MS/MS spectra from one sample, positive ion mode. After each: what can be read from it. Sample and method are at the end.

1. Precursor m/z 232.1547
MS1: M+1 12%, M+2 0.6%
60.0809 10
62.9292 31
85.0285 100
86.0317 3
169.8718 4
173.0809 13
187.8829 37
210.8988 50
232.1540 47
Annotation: [M+H]+ of CAR 4:0, C11H21NO4 (rule-based lipid annotation). The spectrum gives chain length, not branching or attachment site. Retention time: 5.9 min. CE 53.
Peaks:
- 60.0809 C3H10N+ loss of C8H12O4
- 85.0285 C4H5O2+ loss of C7H17NO2
- 173.0809 C8H13O4+ loss of C3H9N
- 232.1540 C11H22NO4+ precursor

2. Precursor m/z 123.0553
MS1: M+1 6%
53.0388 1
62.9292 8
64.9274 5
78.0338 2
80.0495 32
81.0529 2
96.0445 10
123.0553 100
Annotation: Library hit: Nicotinamide; C6H6N2O; [M+H]+; NC(=O)c1cccnc1. The spectrum does not separate it from Isonicotinamide (NC(=O)c1ccncc1). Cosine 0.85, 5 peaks. Retention time: 6.0 min. CE 53.
Peaks:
- 53.0388 C4H5+ loss of C2H2N2O
- 78.0338 C5H4N+ loss of CH3NO
- 80.0495 C5H6N+ loss of HNCO
- 96.0445 C5H6NO+ loss of HCN
- 123.0553 C6H7N2O+ precursor

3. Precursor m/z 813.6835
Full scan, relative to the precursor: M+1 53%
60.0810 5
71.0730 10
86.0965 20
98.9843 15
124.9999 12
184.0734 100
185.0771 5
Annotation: Fragments are those of a sphingomyelin. Mass fits SM 42:2;O2, C47H93N2O6P, as [M+H]+. Retention time: 6.1 min. CE 53.
Peaks:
- 60.0810 C3H10N+
- 86.0965 C5H12N+
- 98.9843 H4O4P+
- 124.9999 C2H6O4P+
- 184.0734 C5H15NO4P+

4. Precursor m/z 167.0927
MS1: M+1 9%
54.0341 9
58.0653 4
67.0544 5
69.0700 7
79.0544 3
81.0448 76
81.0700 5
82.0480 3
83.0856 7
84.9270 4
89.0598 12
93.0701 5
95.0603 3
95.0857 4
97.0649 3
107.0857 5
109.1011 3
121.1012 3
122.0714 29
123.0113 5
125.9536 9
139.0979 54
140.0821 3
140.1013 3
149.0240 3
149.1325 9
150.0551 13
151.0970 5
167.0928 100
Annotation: Ion C7H11N4O+, likely [M+H]+ of C7H10N4O; structure open. (p = 0.96). Retention time: 6.3 min. CE 53.
Peaks:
- 54.0341 C3H4N+ loss of C4H7N3O
- 58.0653 C3H8N+ loss of C4H3N3O
- 67.0544 C5H7+ loss of C2H4N4O
- 69.0700 C5H9+ loss of C2H2N4O
- 81.0448 C4H5N2+ loss of C3H6N2O
- 122.0714 C6H8N3+ loss of CH3NO
- 139.0979 C6H11N4+ loss of CO
- 167.0928 C7H11N4O+ precursor
Structure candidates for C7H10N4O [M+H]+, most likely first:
- 32% 4-amino-5-formamidomethyl-2-methylpyrimidine, Cc1ncc(CNC=O)c(N)n1
- 68% other

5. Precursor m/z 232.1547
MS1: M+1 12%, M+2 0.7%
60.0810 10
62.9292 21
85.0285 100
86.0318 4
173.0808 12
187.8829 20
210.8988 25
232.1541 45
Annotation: Fragments are those of a acylcarnitine. Mass fits CAR 4:0, C11H21NO4, as [M+H]+. Retention time: 6.3 min. CE 53.
Peaks:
- 60.0810 C3H10N+ loss of C8H12O4
- 85.0285 C4H5O2+ loss of C7H17NO2
- 173.0808 C8H13O4+ loss of C3H9N
- 232.1541 C11H22NO4+ precursor

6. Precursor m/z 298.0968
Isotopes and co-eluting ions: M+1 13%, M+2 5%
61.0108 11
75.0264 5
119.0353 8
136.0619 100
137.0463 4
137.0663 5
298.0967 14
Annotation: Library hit: 5'-methylthioadenosine; C11H15N5O3S; [M+H]+; CSCC1OC(n2cnc3c(N)ncnc32)C(O)C1O. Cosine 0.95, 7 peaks. Retention time: 6.6 min. CE 53.
Peaks:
- 61.0108 C2H5S+
- 75.0264 C3H7S+
- 119.0353 C5H3N4+ loss of C6H13NO3S
- 136.0619 C5H6N5+ protonated adenine
- 137.0463 C5H5N4O+ loss of C6H11NO2S
- 298.0967 C11H16N5O3S+ precursor

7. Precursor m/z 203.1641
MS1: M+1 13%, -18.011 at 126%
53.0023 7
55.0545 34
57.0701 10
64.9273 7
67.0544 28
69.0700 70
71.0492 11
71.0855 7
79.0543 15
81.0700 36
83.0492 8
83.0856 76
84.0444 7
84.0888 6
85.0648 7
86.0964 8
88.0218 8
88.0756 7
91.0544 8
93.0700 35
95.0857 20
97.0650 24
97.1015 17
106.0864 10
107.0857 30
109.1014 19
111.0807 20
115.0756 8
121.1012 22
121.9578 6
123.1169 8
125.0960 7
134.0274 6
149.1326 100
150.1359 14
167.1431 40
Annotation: Ion C11H23O3+, likely [M+H]+ of C11H22O3; structure open. (p = 0.97). Retention time: 6.7 min. CE 53.
Peaks:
- 53.0023 C3HO+ loss of C8H22O2
- 55.0545 C4H7+ loss of C7H16O3
- 57.0701 C4H9+ loss of C7H14O3
- 67.0544 C5H7+ loss of C6H16O3
- 69.0700 C5H9+ loss of C6H14O3
- 71.0492 C4H7O+ loss of C7H16O2
- 71.0855 C5H11+ loss of C6H12O3
- 79.0543 C6H7+ loss of C5H16O3
- 81.0700 C6H9+ loss of C5H14O3
- 83.0492 C5H7O+ loss of C6H16O2
- 83.0856 C6H11+ loss of C5H12O3
- 85.0648 C5H9O+ loss of C6H14O2
- 91.0544 C7H7+ loss of C4H16O3
- 93.0700 C7H9+ loss of C4H14O3
- 95.0857 C7H11+ loss of C4H12O3
- 97.0650 C6H9O+ loss of C5H14O2
- 97.1015 C7H13+ loss of C4H10O3
- 107.0857 C8H11+ loss of C3H12O3
- 109.1014 C8H13+ loss of C3H10O3
- 111.0807 C7H11O+ loss of C4H12O2
- 115.0756 C6H11O2+ loss of C5H12O
- 121.1012 C9H13+ loss of C2H10O3
- 123.1169 C9H15+ loss of C2H8O3
- 125.0960 C8H13O+ loss of C3H10O2
- 149.1326 C11H17+ loss of 3 H2O
- 167.1431 C11H19O+ loss of 2 H2O
Structure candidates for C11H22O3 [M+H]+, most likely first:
- 24% 11-hydroxyundecanoic acid, O=C(O)CCCCCCCCCCO
- 76% other

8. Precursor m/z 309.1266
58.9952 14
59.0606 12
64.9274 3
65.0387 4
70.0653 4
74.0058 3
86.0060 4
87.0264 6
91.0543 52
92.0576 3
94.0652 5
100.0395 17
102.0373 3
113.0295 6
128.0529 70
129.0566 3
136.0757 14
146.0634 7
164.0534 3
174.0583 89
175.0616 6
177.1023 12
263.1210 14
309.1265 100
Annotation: Ion formula C15H21N2O3S+; adduct and structure open. Likely class: Carboxylic acids and derivatives. (p = 1.00). Retention time: 6.7 min. CE 53.
Peaks:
- 58.9952 C2H3S+
- 59.0606 C2H7N2+
- 65.0387 C5H5+
- 86.0060 C3H4NS+
- 87.0264 C4H7S+
- 91.0543 C7H7+
- 94.0652 C6H8N+
- 100.0395 C4H6NO2+
- 128.0529 C6H10NS+ loss of C9H11NO3
- 136.0757 C8H10NO+ loss of C7H11NO2S
- 146.0634 C6H12NOS+ loss of C9H9NO2
- 174.0583 C7H12NO2S+ loss of C8H9NO
- 177.1023 C10H13N2O+ loss of C5H8O2S
- 263.1210 C14H19N2OS+ loss of CH2O2
- 309.1265 C15H21N2O3S+ precursor

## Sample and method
MS platform: Thermo Q Exactive Orbitrap
Run type: pooled QC
Method: MS/MS positive mode
Sample: material: Cultured cells; chromatography: HILIC; SeQuant ZIC-pHILIC (150 x 4.2 mm, 5 um)
Data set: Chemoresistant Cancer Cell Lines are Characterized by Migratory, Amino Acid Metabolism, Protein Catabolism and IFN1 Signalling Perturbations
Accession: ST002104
